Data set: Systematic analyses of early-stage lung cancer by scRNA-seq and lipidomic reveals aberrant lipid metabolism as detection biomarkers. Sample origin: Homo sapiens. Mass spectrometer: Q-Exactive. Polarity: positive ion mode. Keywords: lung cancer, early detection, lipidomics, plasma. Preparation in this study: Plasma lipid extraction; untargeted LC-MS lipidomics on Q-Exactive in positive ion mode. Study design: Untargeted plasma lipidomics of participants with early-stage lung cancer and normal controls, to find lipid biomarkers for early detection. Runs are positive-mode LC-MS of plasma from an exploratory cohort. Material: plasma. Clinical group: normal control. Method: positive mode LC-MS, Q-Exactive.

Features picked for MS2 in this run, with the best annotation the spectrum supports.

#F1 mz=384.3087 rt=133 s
57.071 2 C4H9+
59.050 2 C3H7O+
59.061 7
71.086 1 C5H11+
81.070 1 C6H9+
83.050 1 C5H7O+
85.102 1 C6H13+
87.045 1 C4H7O2+
88.113 4 C5H14N+
91.931 3
97.065 1 C6H9O+
101.060 3 C5H9O2+
103.076 12 C5H11O2+
111.044 3 C6H7O2+
119.086 2 C9H11+
129.055 3 C6H9O3+
147.082 1
175.133 1 C9H19O3+
185.117 2 C10H17O3+
275.247 1
384.309 100 precursor
Annotation: Ion formula C20H43NNaO4+; adduct and structure open. Another ion of the same compound would help confirm this. Estimated probability 0.91.

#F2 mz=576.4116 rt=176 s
57.071 17 C4H9+
59.061 56
71.086 43 C5H11+
73.029 6 C3H5O2+
73.033 2
86.097 7
87.045 16 C4H7O2+
88.113 6
89.061 100 C4H9O2+
91.055 3
91.931 7
93.023 3
93.070 4
104.108 22
121.065 25 C8H9O+
121.102 3
131.071 4 C6H11O3+
133.086 49 C6H13O3+
135.080 3
147.081 5 C10H11O+
149.097 3
163.113 4 C11H15O+
165.091 17 C10H13O2+
177.112 14 C8H17O4+
184.074 26
233.190 26 C16H25O+
277.218 22 C18H29O2+
321.242 6
447.260 7 C22H39O9+
461.847 3
559.385 59 C30H55O9+
560.387 12
576.413 56 precursor
Annotation: Ion formula C30H58NO9+; adduct and structure open. Estimated probability 1.00.

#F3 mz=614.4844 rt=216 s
57.071 12 C4H9+
59.061 51
68.031 5
71.086 13 C5H11+
85.101 8 C6H13+
86.097 11
87.045 13 C4H7O2+
89.060 100 C4H9O2+
89.917 5
91.929 12
102.128 8
104.108 59
133.086 52 C6H13O3+
146.982 28
149.013 6
177.113 23 C8H17O4+
184.074 27
193.226 6
406.830 6
415.257 41 C18H39O10+
483.250 35
512.506 6
555.199 9
597.455 14
614.486 25 precursor
Annotation: Ion formula C31H68NO10+; adduct and structure open. Class: Organooxygen compounds. Estimated probability 0.93.
